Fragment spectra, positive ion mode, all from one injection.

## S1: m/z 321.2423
data = [(67.0546, 81, "C5H7+"), (69.0702, 116, "C5H9+"), (81.0700, 86, "C6H9+"), (95.0855, 541, "C7H11+"), (109.1012, 470, "C8H13+"), (113.0598, 63), (113.0961, 363, "C7H13O+"), (127.1117, 72, "C8H15O+"), (135.1167, 55, "C10H15+"), (191.1429, 154, "C13H19O+"), (193.1589, 85, "C13H21O+"), (273.1235, 56), (303.2317, 203, "C20H31O2+ (loss of H2O)"), (321.2421, 999, "precursor")]
ID: Level 3: related to the [M+H-2H2O]+ ion of 8-hydroxy-8-(3-octyloxiran-2-yl)octanoic acid, CCCCCCCCC1OC1C(O)CCCCCCC(=O)O, with +C2H2O (+42.0106 Da). That gives C20H33O3+. The formula is firmer than the structure. It comes off at 300 s.

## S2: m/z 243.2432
data = [(57.0704, 30), (71.0859, 51, "C5H11+"), (72.0811, 528, "C4H10N+"), (81.0701, 39), (85.1013, 30), (89.1074, 27), (95.0856, 38), (155.1431, 159, "C10H19O+ (loss of C4H12N2)"), (172.1697, 26), (226.2167, 999, "C14H28NO+ (loss of NH3)"), (243.2433, 423, "precursor")]
ID: C14H31N2O+; most likely C14H30N2O as [M+H]+. No structure assigned. Confidence 0.99. It comes off at 253 s.
Structure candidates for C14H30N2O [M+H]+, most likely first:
N-(4-aminobutyl)decanamide, CCCCCCCCCC(=O)NCCCCN (in silico), p=0.12
none of these, p=0.88

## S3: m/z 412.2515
data = [(71.0495, 519, "C4H7O+"), (79.0544, 633, "C6H7+"), (81.0701, 629, "C6H9+"), (91.0543, 691, "C7H7+"), (93.0699, 799, "C7H9+"), (105.0699, 857, "C8H9+"), (107.0856, 559, "C8H11+"), (117.0699, 712, "C9H9+"), (119.0856, 799, "C9H11+"), (131.0856, 999, "C10H11+"), (133.1012, 597, "C10H13+"), (143.0856, 557, "C11H11+"), (145.1012, 737, "C11H13+"), (412.2494, 693, "precursor")]
ID: Tentative composition C22H38NO4S+. Confidence 0.70. It comes off at 255 s.

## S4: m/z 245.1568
data = [(57.0704, 242, "C4H9+"), (69.0702, 693, "C5H9+"), (81.0701, 201, "C6H9+"), (83.0857, 747, "C6H11+"), (93.0700, 293, "C7H9+"), (95.0856, 348, "C7H11+"), (97.0649, 273, "C6H9O+"), (107.0856, 365, "C8H11+"), (109.1012, 258, "C8H13+"), (111.0805, 353, "C7H11O+"), (121.1012, 238, "C9H13+"), (125.1325, 246, "C9H17+"), (149.1326, 999, "C11H17+ (loss of C2H8O2S)"), (167.1431, 722, "C11H19O+ (loss of C2H6OS)")]
ID: The ion is C13H25O2S+. Confidence 0.98. It comes off at 263 s.

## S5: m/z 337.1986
data = [(81.0700, 36), (83.0857, 30), (95.0855, 42, "C7H11+"), (107.0854, 38), (109.1012, 40, "C8H13+"), (121.1011, 83, "C9H13+"), (133.1013, 27), (227.1435, 27), (275.1983, 999, "C16H28NaO2+ (loss of CH2O3)"), (277.2359, 61), (301.2169, 26), (319.1882, 76, "C17H28NaO4+ (loss of H2O)"), (319.2358, 26), (337.1986, 870, "precursor")]
ID: C17H30NaO5+; most likely C17H30O5 as [M+Na]+. No structure assigned. Confidence 0.93. It comes off at 295 s.

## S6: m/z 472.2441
data = [(55.0547, 100, "C4H7+"), (83.0856, 166, "C6H11+"), (126.0913, 169, "C7H12NO+"), (166.0861, 44, "C9H12NO2+"), (180.1019, 231, "C10H14NO2+"), (241.1335, 45, "C15H17N2O+"), (269.1284, 189, "C16H17N2O2+"), (287.1390, 775, "C16H19N2O3+"), (302.1384, 81, "C17H20NO4+"), (329.1497, 264, "C18H21N2O4+"), (330.1333, 158, "C18H20NO5+"), (347.1602, 692, "C18H23N2O5+"), (412.2230, 185, "C23H30N3O4+ (loss of C2H4O2)"), (472.2441, 999, "precursor")]
ID: C25H34N3O6+; most likely C25H33N3O6 as [M+H]+. No structure assigned. Likely class: Tetrapyrroles and derivatives. Confidence 0.91. It comes off at 245 s.

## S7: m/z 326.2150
data = [(67.0546, 759, "C5H7+"), (79.0544, 620, "C6H7+"), (81.0700, 937, "C6H9+"), (85.0108, 498, "C4H5S+"), (87.0264, 434, "C4H7S+"), (93.0699, 900, "C7H9+"), (95.0855, 878, "C7H11+"), (107.0855, 640, "C8H11+"), (109.1012, 445, "C8H13+"), (115.0576, 999, "C6H11S+"), (119.0855, 552, "C9H11+"), (121.1011, 522, "C9H13+"), (127.0212, 520, "C6H7OS+"), (309.1884, 573, "C18H29O2S+ (loss of NH3)")]
ID: Tentative composition C18H32NO2S+. Confidence 0.83. It comes off at 306 s.

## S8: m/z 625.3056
data = [(94.0651, 187, "C6H8N+"), (134.0965, 101, "C9H12N+"), (136.0757, 52, "C8H10NO+"), (140.0706, 31), (148.0757, 999, "C9H10NO+"), (154.0863, 82, "C8H12NO2+"), (200.0917, 946, "C9H14NO4+"), (243.1490, 73, "C15H19N2O+"), (244.1571, 28), (245.1650, 126, "C15H21N2O+"), (257.1649, 62, "C16H21N2O+"), (291.1522, 66, "C16H23N2OS+"), (353.1682, 46, "C21H25N2OS+"), (392.2334, 101, "C24H30N3O2+")]
ID: C33H45N4O6S+; most likely C33H44N4O6S as [M+H]+. No structure assigned. Confidence 0.93. It comes off at 284 s.

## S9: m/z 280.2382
data = [(81.0700, 31), (95.0604, 999, "C5H7N2+"), (95.0856, 45, "C7H11+"), (112.0870, 887, "C5H10N3+"), (207.1029, 39), (250.0735, 30), (262.2286, 86, "C16H28N3+ (loss of H2O)"), (280.2384, 904, "precursor")]
ID: C16H30N3O+; most likely C16H29N3O as [M+H]+. No structure assigned. Likely class: Fatty Acyls. Confidence 0.99. It comes off at 269 s.

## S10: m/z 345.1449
data = [(94.0653, 42, "C6H8N+"), (148.0756, 137, "C9H10NO+"), (152.0707, 37, "C8H10NO2+"), (170.0813, 54, "C8H12NO3+"), (198.0760, 136, "C9H12NO4+"), (226.1099, 47, "C14H14N2O+•"), (239.1178, 64, "C15H15N2O+"), (255.1500, 32, "C16H19N2O+ (loss of C2H2O4)"), (256.1566, 47, "C16H20N2O+•"), (281.1280, 31, "C17H17N2O2+ (loss of CH2O2 + H2O)"), (285.1236, 48, "C16H17N2O3+ (loss of C2H4O2)"), (299.1390, 142, "C17H19N2O3+ (loss of CH2O2)"), (327.1333, 33, "C18H19N2O4+ (loss of H2O)"), (345.1445, 999, "precursor")]
ID: The ion is C18H21N2O5+. Confidence 0.90. It comes off at 245 s.

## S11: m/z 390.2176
data = [(120.0808, 26), (136.0758, 58, "C8H10NO+"), (148.0757, 253, "C9H10NO+"), (241.1337, 51, "C15H17N2O+"), (243.1494, 204, "C15H19N2O+"), (255.1493, 999, "C16H19N2O+"), (256.1566, 41), (348.2080, 21), (390.2178, 332, "precursor")]
ID: The ion is C24H28N3O2+. Confidence 0.95. It comes off at 292 s.

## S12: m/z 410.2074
data = [(120.0445, 54, "C7H6NO+"), (124.0758, 257, "C7H10NO+"), (168.1018, 71, "C9H14NO2+"), (200.1071, 74, "C13H14NO+"), (215.1180, 153, "C13H15N2O+"), (225.1024, 409, "C14H13N2O+"), (241.1337, 81, "C15H17N2O+"), (243.1130, 727, "C14H15N2O2+"), (274.1440, 77, "C16H20NO3+"), (285.1235, 999, "C16H17N2O3+"), (291.1705, 269, "C16H23N2O3+"), (301.1547, 175, "C17H21N2O3+"), (393.1812, 81, "C23H25N2O4+ (loss of NH3)"), (410.2074, 848, "precursor")]
ID: The ion is C23H28N3O4+. Confidence 0.99. It comes off at 262 s.

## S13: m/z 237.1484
data = [(95.0855, 103, "C7H11+"), (107.0855, 149, "C8H11+"), (121.1012, 134, "C9H13+"), (135.0803, 268, "C9H11O+"), (149.0959, 96, "C10H13O+ (loss of C4H8O2)"), (163.1482, 163, "C12H19+ (loss of C2H2O3)"), (173.1324, 86, "C13H17+ (loss of CH2O2 + H2O)"), (181.0862, 172, "C10H13O3+ (loss of C4H8)"), (191.1430, 532, "C13H19O+ (loss of CH2O2)"), (193.1588, 102), (195.1378, 457, "C12H19O2+ (loss of C2H2O)"), (209.1535, 115, "C13H21O2+ (loss of CO)"), (219.1381, 439, "C14H19O2+ (loss of H2O)"), (237.1478, 999, "precursor")]
ID: Level 3: related to the [M+H]+ ion of Terrecyclic Acid, C=C1C(=O)CC2C3CCC(C(=O)O)C12CC3(C)C, with -C (-12.0000 Da). Ion C14H21O3+, neutral C14H20O3. The scaffold is a hypothesis. It comes off at 256 s.

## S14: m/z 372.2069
data = [(130.0652, 981, "C9H8N+"), (226.1101, 85), (227.1192, 29), (227.1549, 58, "C15H19N2+"), (240.1257, 44), (241.1335, 46, "C15H17N2O+"), (243.1494, 267, "C15H19N2O+"), (249.1391, 44, "C17H17N2+"), (255.1493, 559, "C16H19N2O+"), (342.1606, 31), (343.1677, 140, "C22H21N3O+•"), (354.2477, 45), (355.1808, 31), (372.2076, 999, "precursor")]
ID: C24H26N3O+; most likely C24H25N3O as [M+H]+. No structure assigned. Confidence 0.78. It comes off at 284 s.

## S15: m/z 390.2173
data = [(120.0807, 28), (136.0757, 63, "C8H10NO+"), (148.0757, 253, "C9H10NO+"), (241.1338, 52, "C15H17N2O+"), (243.1492, 216, "C15H19N2O+"), (255.1493, 999, "C16H19N2O+"), (256.1568, 36), (390.2177, 344, "precursor")]
ID: The ion is C24H28N3O2+. Confidence 0.95. It comes off at 269 s.

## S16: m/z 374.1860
data = [(95.0855, 65, "C7H11+"), (130.0652, 999, "C9H8N+"), (208.0634, 75), (229.1338, 102, "C14H17N2O+"), (245.1653, 213), (257.1295, 183, "C15H17N2O2+"), (257.1651, 165), (328.1196, 85), (329.1661, 101), (331.1801, 76, "C22H23N2O+ (loss of HNCO)"), (356.2689, 182), (357.1596, 211, "C23H21N2O2+ (loss of NH3)"), (357.2786, 76), (374.1893, 82, "precursor")]
ID: C23H24N3O2+ fits the precursor and fragments; [M+H]+ of C23H23N3O2. Structure not assigned. It comes off at 287 s.

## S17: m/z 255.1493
data = [(93.0698, 23), (95.0855, 39, "C7H11+"), (118.0651, 36, "C8H8N+"), (130.0651, 661, "C9H8N+"), (134.0964, 246, "C9H12N+"), (138.0913, 69, "C8H12NO+"), (159.1167, 22), (185.1074, 110, "C12H13N2+ (loss of C4H6O)"), (195.1012, 24), (199.1233, 22), (227.1550, 48, "C15H19N2+ (loss of CO)"), (239.1177, 23), (240.1257, 55), (255.1493, 999, "precursor")]
ID: The ion is C16H19N2O+. Likely class: Indoles and derivatives. Confidence 0.99. It comes off at 245 s.

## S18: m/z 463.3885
data = [(72.0810, 442, "C4H10N+"), (89.1073, 90, "C4H13N2+"), (94.0652, 68, "C6H8N+"), (126.0910, 73, "C7H12NO+"), (130.0653, 165, "C9H8N+"), (131.0682, 80), (200.0913, 122), (295.1450, 188), (334.1470, 69), (410.3420, 239, "C28H44NO+ (loss of 2 H2O + NH3)"), (427.3680, 493, "C28H47N2O+ (loss of 2 H2O)"), (428.3539, 123), (445.3789, 544, "C28H49N2O2+ (loss of H2O)"), (463.3892, 999, "precursor")]
ID: C28H51N2O3+; most likely C28H50N2O3 as [M+H]+. No structure assigned. Likely class: Steroids and steroid derivatives. Confidence 0.91. It comes off at 276 s.

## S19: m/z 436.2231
data = [(55.0548, 27), (83.0857, 66, "C6H11+"), (120.0806, 21), (126.0914, 90, "C7H12NO+"), (179.0940, 52), (239.1178, 32), (251.1180, 957, "C16H15N2O+"), (293.1286, 65, "C18H17N2O2+"), (311.1390, 999, "C18H19N2O3+"), (376.2023, 116, "C23H26N3O2+ (loss of C2H4O2)"), (436.2232, 115, "precursor")]
ID: C25H30N3O4+; most likely C25H29N3O4 as [M+H]+. No structure assigned. Confidence 0.70. It comes off at 294 s.

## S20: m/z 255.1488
data = [(95.0855, 40, "C7H11+"), (110.0966, 20), (117.0574, 19), (118.0651, 33, "C8H8N+"), (130.0652, 586, "C9H8N+"), (134.0964, 21), (138.0914, 82, "C8H12NO+"), (185.1074, 117, "C12H13N2+ (loss of C4H6O)"), (199.1229, 281, "C13H15N2+ (loss of C3H4O)"), (210.1278, 19), (227.1544, 38, "C15H19N2+ (loss of CO)"), (238.2167, 21), (240.1258, 32), (255.1493, 999, "precursor")]
ID: The ion is C16H19N2O+. Likely class: Indoles and derivatives. Confidence 0.99. It comes off at 271 s.

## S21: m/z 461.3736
data = [(72.0811, 283, "C4H10N+"), (89.1074, 58, "C4H13N2+"), (94.0652, 25, "C6H8N+"), (145.1013, 39, "C11H13+"), (149.1327, 18, "C11H17+"), (199.1483, 15, "C15H19+"), (200.0918, 52), (215.1798, 16, "C16H23+"), (308.2381, 23), (309.2580, 43), (336.2690, 30), (443.3622, 12, "C28H47N2O2+ (loss of H2O)"), (444.3474, 127, "C28H46NO3+ (loss of NH3)"), (461.3740, 999, "precursor")]
ID: C28H49N2O3+; most likely C28H48N2O3 as [M+H]+. No structure assigned. Likely class: Steroids and steroid derivatives. Confidence 0.94. It comes off at 258 s.
Structure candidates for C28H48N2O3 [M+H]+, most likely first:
CC(CCC(=O)NCCCCN)C1CCC2C3CCC4CC(O)CCC4(C)C3CC(=O)C12C (in silico), p=0.13
CC(=CCC(=O)NCCCCN)C1CCC2C3C(O)CC4CC(O)CCC4(C)C3CCC12C (in silico), p=0.03
none of these, p=0.84

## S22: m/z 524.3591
data = [(72.0448, 178, "C3H6NO+"), (81.0700, 73, "C6H9+"), (85.0284, 66, "C4H5O2+"), (95.0856, 68, "C7H11+"), (96.0444, 82, "C5H6NO+"), (114.0549, 89, "C5H8NO2+"), (132.0656, 626, "C5H10NO3+"), (135.1165, 67, "C10H15+"), (148.0756, 105, "C9H10NO+"), (452.3146, 89, "C29H42NO3+ (loss of H8O4)"), (470.3271, 305, "C29H44NO4+ (loss of 3 H2O)"), (488.3375, 276, "C29H46NO5+ (loss of 2 H2O)"), (506.3479, 630, "C29H48NO6+ (loss of H2O)"), (524.3578, 999, "precursor")]
ID: C29H50NO7+; most likely C29H49NO7 as [M+H]+. No structure assigned. Likely class: Steroids and steroid derivatives. Confidence 0.81. It comes off at 269 s.

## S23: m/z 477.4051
data = [(84.0808, 142, "C5H10N+"), (86.0965, 830, "C5H12N+"), (94.0652, 63, "C6H8N+"), (103.1231, 182, "C5H15N2+"), (107.0855, 43, "C8H11+"), (109.1011, 50, "C8H13+"), (141.0657, 58, "C6H9N2O2+"), (168.1385, 44, "C10H18NO+"), (200.0912, 116), (215.1795, 59, "C16H23+"), (424.3585, 53, "C29H46NO+ (loss of 2 H2O + NH3)"), (441.3842, 941, "C29H49N2O+ (loss of 2 H2O)"), (459.3950, 918, "C29H51N2O2+ (loss of H2O)"), (477.4052, 999, "precursor")]
ID: C29H53N2O3+; most likely C29H52N2O3 as [M+H]+. No structure assigned. Likely class: Steroids and steroid derivatives. Confidence 0.94. It comes off at 259 s.
Structure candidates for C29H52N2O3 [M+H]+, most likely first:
CC(CCC(=O)NCCCCCN)C1CCC2C3CC(O)C4CC(O)CCC4(C)C3CCC12C (in silico), p=0.19
none of these, p=0.81

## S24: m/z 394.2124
data = [(97.0648, 51, "C6H9O+"), (130.0651, 329, "C9H8N+"), (142.0864, 73, "C7H12NO2+"), (162.0550, 175, "C9H8NO2+"), (251.1183, 58, "C16H15N2O+"), (260.1281, 266, "C15H18NO3+"), (279.1127, 172, "C17H15N2O2+"), (297.1231, 65, "C17H17N2O3+ (loss of C6H11N)"), (332.1643, 88, "C22H22NO2+ (loss of CH6N2O)"), (348.1465, 83), (349.1909, 60, "C22H25N2O2+ (loss of CH3NO)"), (359.1757, 70, "C23H23N2O2+ (loss of H2O + NH3)"), (360.1595, 274), (377.1860, 999, "C23H25N2O3+ (loss of NH3)")]
ID: C23H28N3O3+; most likely C23H27N3O3 as [M+H]+. No structure assigned. Confidence 0.78. It comes off at 301 s.

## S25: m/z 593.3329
data = [(81.0701, 63, "C6H9+"), (124.0758, 54, "C7H10NO+"), (148.0758, 107, "C9H10NO+"), (170.0813, 70, "C8H12NO3+"), (200.0918, 123, "C9H14NO4+"), (201.0949, 72), (285.1601, 84, "C17H21N2O2+"), (299.1755, 169, "C18H23N2O2+"), (300.1834, 353, "C18H24N2O2+•"), (301.1910, 999, "C18H25N2O2+"), (344.1730, 58), (424.2594, 534, "C25H34N3O3+"), (470.2647, 231, "C26H36N3O5+"), (593.3334, 295, "precursor")]
ID: C33H45N4O6+; most likely C33H44N4O6 as [M+H]+. No structure assigned. Likely class: Tetrapyrroles and derivatives. Confidence 0.97. It comes off at 248 s.
Structure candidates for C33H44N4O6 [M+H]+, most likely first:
Urobilinogen, CCC1=C(C)C(Cc2[nH]c(Cc3[nH]c(CC4NC(=O)C(C)=C4CC)c(C)c3CCC(=O)O)c(CCC(=O)O)c2C)NC1=O, p=0.37
none of these, p=0.63

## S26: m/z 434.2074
data = [(110.0601, 170, "C6H8NO+"), (180.0807, 127, "C13H10N+"), (253.1335, 999, "C16H17N2O+"), (263.1178, 129, "C17H15N2O+"), (289.1549, 197, "C16H21N2O3+"), (329.1649, 344, "C22H21N2O+"), (346.1916, 411, "C22H24N3O+ (loss of C3H4O3)"), (371.1753, 143, "C24H23N2O2+ (loss of CH5NO2)"), (374.1865, 338, "C23H24N3O2+ (loss of C2H4O2)"), (388.2020, 403, "C24H26N3O2+ (loss of CH2O2)"), (389.1862, 228, "C24H25N2O3+ (loss of CH3NO)"), (406.2126, 805, "C24H28N3O3+ (loss of CO)"), (416.1969, 242, "C25H26N3O3+ (loss of H2O)"), (434.2075, 226, "precursor")]
ID: The ion is C25H28N3O4+. Confidence 1.00. It comes off at 280 s.

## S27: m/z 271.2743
data = [(57.0704, 50, "C4H9+"), (72.0811, 541, "C4H10N+"), (81.0700, 39), (95.0854, 73, "C7H11+"), (100.0757, 39), (109.1012, 52, "C8H13+"), (134.0965, 100), (183.1742, 95, "C12H23O+ (loss of C4H12N2)"), (211.1485, 47), (229.1589, 40), (240.2322, 160, "C15H30NO+ (loss of CH5N)"), (243.1494, 42), (254.2478, 999, "C16H32NO+ (loss of NH3)"), (271.2742, 559, "precursor")]
ID: C16H35N2O+; most likely C16H34N2O as [M+H]+. No structure assigned. Likely class: Fatty Acyls. Confidence 0.95. It comes off at 297 s.
Structure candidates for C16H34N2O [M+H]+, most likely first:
putrescine-C12:0, CCCCCCCCCCCC(=O)NCCCCN, p=0.30
none of these, p=0.70

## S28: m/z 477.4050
data = [(81.0700, 88, "C6H9+"), (84.0809, 89, "C5H10N+"), (86.0966, 415, "C5H12N+"), (103.1232, 79, "C5H15N2+"), (109.1011, 97, "C8H13+"), (116.0709, 87, "C5H10NO2+"), (137.0601, 93, "C8H9O2+"), (141.0658, 369, "C6H9N2O2+"), (200.0911, 98), (273.1347, 101), (274.1388, 227), (441.3846, 456, "C29H49N2O+ (loss of 2 H2O)"), (459.3933, 421, "C29H51N2O2+ (loss of H2O)"), (477.4041, 999, "precursor")]
ID: C29H53N2O3+; most likely C29H52N2O3 as [M+H]+. No structure assigned. Likely class: Steroids and steroid derivatives. Confidence 0.89. It comes off at 282 s.

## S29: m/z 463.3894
data = [(70.0654, 50, "C4H8N+"), (72.0811, 579, "C4H10N+"), (89.1074, 92, "C4H13N2+"), (94.0651, 88, "C6H8N+"), (126.0915, 77, "C7H12NO+"), (128.1071, 53, "C7H14NO+"), (148.0758, 43, "C9H10NO+"), (200.0919, 145), (321.2570, 46), (410.3419, 274, "C28H44NO+ (loss of 2 H2O + NH3)"), (427.3684, 730, "C28H47N2O+ (loss of 2 H2O)"), (428.3522, 199, "C28H46NO2+ (loss of H2O + NH3)"), (445.3790, 960, "C28H49N2O2+ (loss of H2O)"), (463.3895, 999, "precursor")]
ID: C28H51N2O3+; most likely C28H50N2O3 as [M+H]+. No structure assigned. Likely class: Steroids and steroid derivatives. Confidence 0.95. It comes off at 253 s.

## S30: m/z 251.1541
data = [(81.0700, 39), (93.0699, 55, "C7H9+"), (95.0854, 31), (120.0809, 49, "C8H10N+"), (130.0651, 150, "C9H8N+"), (134.0964, 999, "C9H12N+"), (223.0867, 132), (233.0708, 72), (251.1536, 820, "precursor")]
ID: C17H19N2+; most likely C17H18N2 as [M+H]+. No structure assigned. Likely class: Indoles and derivatives. Confidence 0.93. It comes off at 285 s.
Structure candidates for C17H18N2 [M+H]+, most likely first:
4-(1H-indol-3-ylmethyl)-N,N-dimethylaniline, CN(C)c1ccc(Cc2c[nH]c3ccccc23)cc1, p=0.26
4-(indol-1-ylmethyl)-N,N-dimethylaniline, CN(C)c1ccc(Cn2ccc3ccccc32)cc1, p=0.08
2-(1H-indol-3-ylmethyl)-N,N-dimethylaniline, CN(C)c1ccccc1Cc1c[nH]c2ccccc12, p=0.05
none of these, p=0.61

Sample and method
Source given for the study: environmental samples
Acquired on: Q Exactive
Method: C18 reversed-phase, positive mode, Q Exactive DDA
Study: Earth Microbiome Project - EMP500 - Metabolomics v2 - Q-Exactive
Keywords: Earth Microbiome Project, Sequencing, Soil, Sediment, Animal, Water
